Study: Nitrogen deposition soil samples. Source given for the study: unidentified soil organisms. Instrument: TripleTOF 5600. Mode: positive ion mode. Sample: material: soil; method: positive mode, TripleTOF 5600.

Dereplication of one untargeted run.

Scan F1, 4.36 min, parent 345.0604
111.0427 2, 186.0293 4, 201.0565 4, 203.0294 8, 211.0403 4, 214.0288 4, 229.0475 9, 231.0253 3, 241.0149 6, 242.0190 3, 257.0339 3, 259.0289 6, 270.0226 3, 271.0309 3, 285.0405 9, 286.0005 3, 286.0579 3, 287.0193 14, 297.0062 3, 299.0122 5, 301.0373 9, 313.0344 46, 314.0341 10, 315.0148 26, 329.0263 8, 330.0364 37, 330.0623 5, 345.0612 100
Likely formula C17H12O8 ([M+H]+, ion C17H13O8+).
Possible structures for C17H12O8 [M+H]+ (probability): COc1cc2c(=O)oc3c(OC)c(O)cc4c(=O)oc(c1OC)c2c34 37% | COc1c(OC)c2oc(=O)c3cc(O)c(O)c4oc(=O)c(c1C)c2c43 13% | COc1cc2c(=O)oc3c(OC)c(OC)cc4c(=O)oc(c1O)c2c34 10% | COc1cc2oc(=O)c3c(OC)c(O)cc4oc(=O)c(c1OC)c2c43 3% | something else 37%
Peaks: 345.0612: C17H13O8+ precursor | 313.0344: C16H9O7+ (loss of CH4O) | 301.0373: C15H9O7+ (loss of C2H4O) | 285.0405: C15H9O6+ (loss of C2H4O2) | 211.0403: C13H7O3+ | 201.0565: C12H9O3+

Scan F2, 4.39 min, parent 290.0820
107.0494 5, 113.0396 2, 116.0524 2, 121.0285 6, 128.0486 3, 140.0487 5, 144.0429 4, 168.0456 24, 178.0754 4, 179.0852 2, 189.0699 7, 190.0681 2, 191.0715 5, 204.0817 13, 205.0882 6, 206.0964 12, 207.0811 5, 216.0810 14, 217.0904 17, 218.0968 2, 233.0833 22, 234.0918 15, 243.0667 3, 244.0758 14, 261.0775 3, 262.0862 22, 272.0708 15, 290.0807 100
Likely formula C18H11NO3 ([M+H]+, ion C18H12NO3+).
Possible structures for C18H11NO3 [M+H]+ (probability): O=C1C(=O)c2c([nH]c3ccccc23)C1=Cc1ccc(O)cc1 22% | 6-hydroxy-4-(1H-indol-3-yl)naphthalene-1,2-dione, O=C1C=C(c2c[nH]c3ccccc23)c2cc(O)ccc2C1=O 3% | something else 75%
Peaks: 290.0807: C18H12NO3+ precursor | 272.0708: C18H10NO2+ (loss of H2O) | 262.0862: C17H12NO2+ (loss of CO) | 244.0758: C17H10NO+ (loss of CH2O2) | 234.0918: C16H12NO+ (loss of C2O2) | 218.0968: C16H12N+ (loss of C2O3) | 216.0810: C16H10N+ (loss of C2H2O3) | 207.0811: C15H11O+ (loss of C3HNO2) | 206.0964: C15H12N+ (loss of C3O3) | 204.0817: C15H10N+ (loss of C3H2O3) | 189.0699: C15H9+ | 168.0456: C11H6NO+ | 140.0487: C10H6N+ | 128.0486: C9H6N+ | 121.0285: C7H5O2+ | 113.0396: C9H5+

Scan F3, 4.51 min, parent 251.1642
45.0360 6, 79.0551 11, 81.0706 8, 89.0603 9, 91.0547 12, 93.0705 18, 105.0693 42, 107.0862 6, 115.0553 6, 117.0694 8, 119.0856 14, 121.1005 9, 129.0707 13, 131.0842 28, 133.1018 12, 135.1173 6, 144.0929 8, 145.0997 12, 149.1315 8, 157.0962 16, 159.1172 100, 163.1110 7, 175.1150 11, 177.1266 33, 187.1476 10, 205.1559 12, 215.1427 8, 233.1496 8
Likely formula C15H22O3 ([M+H]+, ion C15H23O3+).
Peaks: 215.1427: C15H19O+ (loss of 2 H2O) | 187.1476: C14H19+ (loss of CH2O2 + H2O) | 177.1266: C12H17O+ (loss of C3H6O2) | 163.1110: C11H15O+ (loss of C4H8O2) | 159.1172: C12H15+ (loss of C3H8O3) | 149.1315: C11H17+ | 135.1173: C10H15+ | 133.1018: C10H13+ | 129.0707: C10H9+ | 121.1005: C9H13+ | 119.0856: C9H11+ | 117.0694: C9H9+ | 115.0553: C9H7+ | 107.0862: C8H11+ | 105.0693: C8H9+ | 93.0705: C7H9+ | 91.0547: C7H7+ | 81.0706: C6H9+ | 79.0551: C6H7+

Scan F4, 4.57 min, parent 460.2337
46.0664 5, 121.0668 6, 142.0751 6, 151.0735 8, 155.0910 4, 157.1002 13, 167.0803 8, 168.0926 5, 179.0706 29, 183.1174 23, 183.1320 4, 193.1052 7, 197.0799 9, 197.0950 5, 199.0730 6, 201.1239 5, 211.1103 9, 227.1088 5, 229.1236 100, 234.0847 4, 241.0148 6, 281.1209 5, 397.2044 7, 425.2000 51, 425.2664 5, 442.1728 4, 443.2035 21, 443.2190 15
Likely formula C25H30O7 ([M+NH4]+, ion C25H34NO7+).
Peaks: 443.2035: C25H31O7+ (loss of NH3) | 425.2000: C25H29O6+ (loss of H2O + NH3) | 397.2044: C24H29O5+ (loss of CH5NO2) | 229.1236: C15H17O2+ | 227.1088: C15H15O2+ | 211.1103: C15H15O+ | 197.0950: C14H13O+ | 197.0799: C10H13O4+ | 183.1174: C14H15+ | 179.0706: C10H11O3+ | 157.1002: C12H13+

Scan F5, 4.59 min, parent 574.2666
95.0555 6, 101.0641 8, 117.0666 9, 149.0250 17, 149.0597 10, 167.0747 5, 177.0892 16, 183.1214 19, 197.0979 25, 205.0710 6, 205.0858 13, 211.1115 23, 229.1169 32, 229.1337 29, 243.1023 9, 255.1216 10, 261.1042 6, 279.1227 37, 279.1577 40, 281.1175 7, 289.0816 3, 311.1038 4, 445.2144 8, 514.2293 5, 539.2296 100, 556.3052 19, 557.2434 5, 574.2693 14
Unknown.

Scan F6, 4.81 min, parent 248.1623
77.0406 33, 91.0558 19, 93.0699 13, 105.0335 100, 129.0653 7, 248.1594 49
Ion formula C13H23NNaO2+; adduct and structure open. This ion alone may not settle the call.
Peaks: 105.0335: C7H5O+ | 93.0699: C7H9+ | 91.0558: C7H7+

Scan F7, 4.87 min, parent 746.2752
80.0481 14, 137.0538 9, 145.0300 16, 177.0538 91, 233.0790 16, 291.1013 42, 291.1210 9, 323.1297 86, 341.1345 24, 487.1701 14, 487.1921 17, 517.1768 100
Ion formula C40H44NO13+; adduct and structure open.
Peaks: 487.1921: C33H27O4+ | 341.1345: C27H17+ | 323.1297: C20H19O4+ | 291.1210: C16H19O5+ | 291.1013: C19H15O3+ | 177.0538: C10H9O3+ | 145.0300: C9H5O2+

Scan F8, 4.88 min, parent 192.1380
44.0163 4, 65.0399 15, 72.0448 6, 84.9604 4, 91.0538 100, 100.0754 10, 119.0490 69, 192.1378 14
[M+H]+, C12H17NO, CCN(CC)C(=O)c1cccc(C)c1, DEET [level 2]. Class: Benzenoids / Benzene and substituted derivatives.
Peaks: 192.1378: C12H18NO+ precursor | 119.0490: C8H7O+ (*C(=O)c1cccc(C)c1) | 100.0754: C5H10NO+ (*C(=O)N(CC)CC) | 91.0538: C7H7+ (*c1cccc(C)c1) | 72.0448: C3H6NO+ | 65.0399: C5H5+

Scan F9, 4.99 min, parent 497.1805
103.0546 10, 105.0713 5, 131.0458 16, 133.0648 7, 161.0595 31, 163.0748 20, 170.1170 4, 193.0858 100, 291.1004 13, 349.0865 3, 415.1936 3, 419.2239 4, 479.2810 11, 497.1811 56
Likely formula C25H30O9 ([M+Na]+, ion C25H30NaO9+).
Possible structures for C25H30O9 [M+Na]+ (probability): COc1cc(C(OC)C(COC(C)=O)Oc2ccc(C=CCOC(C)=O)cc2OC)ccc1O (in silico) 6% | COCC=Cc1ccc(OC(COC(C)=O)C(OC(C)=O)c2ccc(O)c(OC)c2)c(OC)c1 (in silico) 3% | COc1ccc(C(OC(C)=O)C(COC(C)=O)Oc2ccc(C(C)OC(C)=O)cc2)cc1OC 3% | something else 88%
Peaks: 497.1811: C25H30NaO9+ precursor | 161.0595: C10H9O2+ | 133.0648: C9H9O+ | 131.0458: C7H8NaO+ | 105.0713: C8H9+ | 103.0546: C8H7+

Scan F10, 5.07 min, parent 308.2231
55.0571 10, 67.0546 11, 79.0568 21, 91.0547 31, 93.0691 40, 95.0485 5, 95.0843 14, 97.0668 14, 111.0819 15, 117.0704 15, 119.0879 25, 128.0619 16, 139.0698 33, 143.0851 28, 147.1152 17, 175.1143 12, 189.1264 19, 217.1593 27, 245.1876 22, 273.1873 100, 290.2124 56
Ion formula C18H30NO3+; adduct and structure open.
Peaks: 290.2124: C18H28NO2+ (loss of H2O) | 273.1873: C18H25O2+ (loss of H2O + NH3) | 217.1593: C15H21O+ (loss of C3H9NO2) | 189.1264: C13H17O+ | 143.0851: C11H11+ | 117.0704: C9H9+ | 111.0819: C7H11O+ | 95.0843: C7H11+ | 95.0485: C6H7O+ | 93.0691: C7H9+ | 91.0547: C7H7+ | 67.0546: C5H7+

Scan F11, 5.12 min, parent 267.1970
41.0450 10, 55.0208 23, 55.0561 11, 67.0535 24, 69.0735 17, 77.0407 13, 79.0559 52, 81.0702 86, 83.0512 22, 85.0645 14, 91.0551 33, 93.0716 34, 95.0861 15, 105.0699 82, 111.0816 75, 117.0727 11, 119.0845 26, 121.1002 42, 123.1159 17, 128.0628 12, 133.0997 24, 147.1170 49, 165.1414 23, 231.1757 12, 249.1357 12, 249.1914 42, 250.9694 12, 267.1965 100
Likely formula C16H26O3 ([M+H]+, ion C16H27O3+).
Peaks: 267.1965: C16H27O3+ precursor | 231.1757: C16H23O+ (loss of 2 H2O) | 147.1170: C11H15+ | 123.1159: C9H15+ | 121.1002: C9H13+ | 119.0845: C9H11+ | 111.0816: C7H11O+ | 105.0699: C8H9+ | 95.0861: C7H11+ | 93.0716: C7H9+ | 91.0551: C7H7+ | 85.0645: C5H9O+ | 81.0702: C6H9+ | 79.0559: C6H7+ | 67.0535: C5H7+

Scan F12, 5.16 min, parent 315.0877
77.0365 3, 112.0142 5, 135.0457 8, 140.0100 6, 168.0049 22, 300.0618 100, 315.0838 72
Pectolinarigenin, C17H14O6, [M+H]+, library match (level 2). SMILES COc1ccc(-c2cc(=O)c3c(O)c(OC)c(O)cc3o2)cc1. Belongs to Flavonoids.
Peaks: 315.0838: C17H15O6+ precursor | 135.0457: C8H7O2+

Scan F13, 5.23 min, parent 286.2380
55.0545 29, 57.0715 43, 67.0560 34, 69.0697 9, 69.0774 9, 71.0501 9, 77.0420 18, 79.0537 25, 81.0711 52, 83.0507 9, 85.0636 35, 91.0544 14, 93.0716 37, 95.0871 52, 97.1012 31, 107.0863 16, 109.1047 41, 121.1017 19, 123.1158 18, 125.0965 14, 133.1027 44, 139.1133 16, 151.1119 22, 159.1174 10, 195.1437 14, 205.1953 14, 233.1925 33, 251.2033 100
Ion formula C16H32NO3+; adduct and structure open.
Peaks: 251.2033: C16H27O2+ (loss of H2O + NH3) | 233.1925: C16H25O+ (loss of 2 H2O + NH3) | 205.1953: C15H25+ (loss of CH7NO3) | 151.1119: C10H15O+ | 139.1133: C9H15O+ | 133.1027: C10H13+ | 125.0965: C8H13O+ | 123.1158: C9H15+ | 121.1017: C9H13+ | 107.0863: C8H11+ | 97.1012: C7H13+ | 95.0871: C7H11+ | 93.0716: C7H9+ | 91.0544: C7H7+ | 85.0636: C5H9O+ | 83.0507: C5H7O+ | 81.0711: C6H9+ | 79.0537: C6H7+ | 71.0501: C4H7O+ | 69.0697: C5H9+ | 57.0715: C4H9+ | 55.0545: C4H7+

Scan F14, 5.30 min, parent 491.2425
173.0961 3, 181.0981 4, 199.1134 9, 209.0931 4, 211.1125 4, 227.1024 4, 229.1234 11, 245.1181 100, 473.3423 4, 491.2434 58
Likely formula C30H34O6 ([M+H]+, ion C30H35O6+).
Peaks: 491.2434: C30H35O6+ precursor | 245.1181: C15H17O3+ | 229.1234: C15H17O2+ | 199.1134: C14H15O+

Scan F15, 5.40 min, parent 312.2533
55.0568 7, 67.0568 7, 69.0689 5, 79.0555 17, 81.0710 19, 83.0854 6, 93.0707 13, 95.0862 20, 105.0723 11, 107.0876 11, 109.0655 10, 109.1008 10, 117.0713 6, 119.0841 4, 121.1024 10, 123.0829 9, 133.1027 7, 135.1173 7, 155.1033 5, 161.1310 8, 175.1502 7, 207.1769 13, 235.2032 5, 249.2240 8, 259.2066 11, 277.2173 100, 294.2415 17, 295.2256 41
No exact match. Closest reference: 5-(1,2,4a,5-tetramethyl-7-oxo-3,4,8,8a-tetrahydro-2H-naphthalen-1-yl)-3-methylpentanoic acid, CC1=CC(=O)CC2C1(C)CCC(C)C2(C)CCC(C)CC(=O)O ([M+NH4]+ 338.2690), shifted by -26.0157 (-C2H2). Likely C18H30O3, observed as [M+NH4]+. The formula is firmer than the structure.
Peaks: 295.2256: C18H31O3+ (loss of NH3) | 277.2173: C18H29O2+ (loss of H2O + NH3) | 259.2066: C18H27O+ (loss of 2 H2O + NH3) | 249.2240: C17H29O+ (loss of CH5NO2) | 135.1173: C10H15+ | 133.1027: C10H13+ | 121.1024: C9H13+ | 109.1008: C8H13+ | 109.0655: C7H9O+ | 95.0862: C7H11+ | 93.0707: C7H9+ | 83.0854: C6H11+ | 81.0710: C6H9+ | 79.0555: C6H7+ | 69.0689: C5H9+

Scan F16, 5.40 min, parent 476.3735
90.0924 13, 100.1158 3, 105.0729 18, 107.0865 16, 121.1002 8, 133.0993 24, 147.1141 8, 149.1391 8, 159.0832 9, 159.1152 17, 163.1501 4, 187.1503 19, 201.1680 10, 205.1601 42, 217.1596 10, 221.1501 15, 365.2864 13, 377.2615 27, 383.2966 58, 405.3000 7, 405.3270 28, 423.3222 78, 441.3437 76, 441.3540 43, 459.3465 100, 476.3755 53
Ion formula C29H50NO4+; adduct and structure open.
Peaks: 476.3755: C29H50NO4+ precursor | 459.3465: C29H47O4+ (loss of NH3) | 405.3000: C25H41O4+ (loss of C4H9N) | 383.2966: C26H39O2+ (loss of C3H11NO2) | 365.2864: C26H37O+ | 217.1596: C15H21O+ | 205.1601: C14H21O+ | 187.1503: C14H19+ | 163.1501: C12H19+ | 121.1002: C9H13+ | 107.0865: C8H11+ | 90.0924: C4H12NO+

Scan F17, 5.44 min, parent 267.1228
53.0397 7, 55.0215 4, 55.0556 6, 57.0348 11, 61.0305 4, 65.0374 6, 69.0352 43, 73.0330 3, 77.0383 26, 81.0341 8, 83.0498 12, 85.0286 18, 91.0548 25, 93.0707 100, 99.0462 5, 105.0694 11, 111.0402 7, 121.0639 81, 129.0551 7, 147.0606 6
Ion formula C14H19O5+; adduct and structure open.
Possible structures for C14H20O6 [M+H-H2O]+ (probability): Cc1ccc(C2OC(CO)C(O)C(C(O)CO)O2)cc1 6% | Cc1ccc(C2OCC(O)C(C(O)C(O)CO)O2)cc1 6% | something else 88%
Peaks: 129.0551: C6H9O3+ | 121.0639: C8H9O+ | 105.0694: C8H9+ | 93.0707: C7H9+ | 91.0548: C7H7+ | 85.0286: C4H5O2+ | 83.0498: C5H7O+ | 81.0341: C5H5O+ | 77.0383: C6H5+ | 69.0352: C4H5O+ | 65.0374: C5H5+ | 57.0348: C3H5O+ | 55.0556: C4H7+ | 53.0397: C4H5+

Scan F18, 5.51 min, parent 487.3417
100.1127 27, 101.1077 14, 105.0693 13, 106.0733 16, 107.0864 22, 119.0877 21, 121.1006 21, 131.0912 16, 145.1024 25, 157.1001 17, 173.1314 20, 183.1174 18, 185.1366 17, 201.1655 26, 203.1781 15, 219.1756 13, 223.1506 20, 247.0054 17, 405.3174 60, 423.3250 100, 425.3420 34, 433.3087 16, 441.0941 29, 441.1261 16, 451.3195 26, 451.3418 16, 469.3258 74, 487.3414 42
Ion formula C30H47O5+; adduct and structure open.
Possible structures for C30H46O5 [M+H]+ (probability): Quillaic acid, CC1(C)CCC2(C(=O)O)C(O)CC3(C)C(=CCC4C5(C)CCC(O)C(C)(C=O)C5CCC43C)C2C1 7% | 2alpha,19alpha-Dihydroxy-3-oxo-urs-12-en-28-oic acid, CC1CCC2(C(=O)O)CCC3(C)C(=CCC4C5(C)CC(O)C(=O)C(C)(C)C5CCC43C)C2C1(C)O 5% | something else 88%
Peaks: 487.3414: C30H47O5+ precursor | 451.3195: C30H43O3+ (loss of 2 H2O) | 433.3087: C30H41O2+ (loss of 3 H2O) | 425.3420: C29H45O2+ (loss of CH2O3) | 423.3250: C29H43O2+ (loss of CH2O2 + H2O) | 405.3174: C29H41O+ (loss of CH6O4) | 223.1506: C17H19+ | 219.1756: C15H23O+ | 203.1781: C15H23+ | 201.1655: C15H21+ | 183.1174: C14H15+ | 173.1314: C13H17+ | 157.1001: C12H13+ | 145.1024: C11H13+ | 121.1006: C9H13+ | 107.0864: C8H11+ | 105.0693: C8H9+

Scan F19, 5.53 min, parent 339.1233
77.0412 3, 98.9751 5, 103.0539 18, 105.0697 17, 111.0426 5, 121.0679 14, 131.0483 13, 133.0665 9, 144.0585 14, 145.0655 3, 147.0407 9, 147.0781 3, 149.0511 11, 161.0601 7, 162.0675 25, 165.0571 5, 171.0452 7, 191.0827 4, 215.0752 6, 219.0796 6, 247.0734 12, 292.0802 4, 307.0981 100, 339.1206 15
Ion formula C20H19O5+; adduct and structure open. May be an in-source fragment.
Peaks: 339.1206: C20H19O5+ precursor | 307.0981: C19H15O4+ (loss of CH4O) | 219.0796: C16H11O+ | 171.0452: C11H7O2+ | 161.0601: C10H9O2+ | 133.0665: C9H9O+ | 131.0483: C9H7O+ | 105.0697: C8H9+ | 103.0539: C8H7+

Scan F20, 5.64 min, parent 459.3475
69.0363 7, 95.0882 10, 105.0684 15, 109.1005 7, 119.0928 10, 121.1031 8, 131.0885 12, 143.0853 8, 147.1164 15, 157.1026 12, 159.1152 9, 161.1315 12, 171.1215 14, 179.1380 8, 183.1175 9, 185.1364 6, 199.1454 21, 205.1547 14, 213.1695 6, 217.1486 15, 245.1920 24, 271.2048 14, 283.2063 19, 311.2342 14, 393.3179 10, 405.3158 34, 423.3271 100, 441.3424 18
Ion formula C29H47O4+; adduct and structure open.
Possible structures for C29H46O4 [M+H]+ (probability): aragusterol A, CC1CC1C(C)CC(O)C1(C2CCC3C4CCC5CC(=O)CCC5(C)C4CC(O)C32C)CO1 10% | something else 90%
Peaks: 423.3271: C29H43O2+ (loss of 2 H2O) | 405.3158: C29H41O+ (loss of 3 H2O) | 393.3179: C28H41O+ (loss of CH6O3) | 283.2063: C20H27O+ | 271.2048: C19H27O+ | 245.1920: C17H25O+ | 183.1175: C14H15+ | 161.1315: C12H17+ | 157.1026: C12H13+ | 147.1164: C11H15+ | 143.0853: C11H11+ | 121.1031: C9H13+ | 109.1005: C8H13+

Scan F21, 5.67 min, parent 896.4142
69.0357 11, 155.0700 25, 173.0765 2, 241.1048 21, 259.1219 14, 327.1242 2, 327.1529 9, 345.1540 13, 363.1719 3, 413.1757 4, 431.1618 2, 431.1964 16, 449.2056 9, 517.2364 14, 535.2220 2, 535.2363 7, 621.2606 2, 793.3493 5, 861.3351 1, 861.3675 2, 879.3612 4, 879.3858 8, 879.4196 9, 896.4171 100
Ion formula C40H66NO21+; adduct and structure open.
Peaks: 896.4171: C40H66NO21+ precursor | 879.3858: C40H63O21+ (loss of NH3) | 793.3493: C36H57O19+ | 621.2606: C24H45O18+ | 535.2363: C24H39O13+ | 535.2220: C20H39O16+ | 431.1618: C30H23O3+ | 413.1757: C27H25O4+ | 363.1719: C27H23O+ | 345.1540: C16H25O8+ | 327.1242: C19H19O5+ | 155.0700: C8H11O3+

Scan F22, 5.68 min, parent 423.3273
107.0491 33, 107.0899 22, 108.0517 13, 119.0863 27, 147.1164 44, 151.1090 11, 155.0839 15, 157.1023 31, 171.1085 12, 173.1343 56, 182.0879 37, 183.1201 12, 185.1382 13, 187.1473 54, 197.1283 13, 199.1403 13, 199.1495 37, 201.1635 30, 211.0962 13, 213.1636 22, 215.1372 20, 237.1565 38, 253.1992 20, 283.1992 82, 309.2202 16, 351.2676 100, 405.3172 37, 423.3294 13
Ion formula C29H43O2+; adduct and structure open.
Peaks: 423.3294: C29H43O2+ precursor | 405.3172: C29H41O+ (loss of H2O) | 351.2676: C25H35O+ (loss of C4H8O) | 309.2202: C22H29O+ | 213.1636: C16H21+ | 201.1635: C15H21+ | 199.1495: C15H19+ | 187.1473: C14H19+ | 173.1343: C13H17+ | 157.1023: C12H13+ | 147.1164: C11H15+ | 119.0863: C9H11+ | 107.0491: C7H7O+
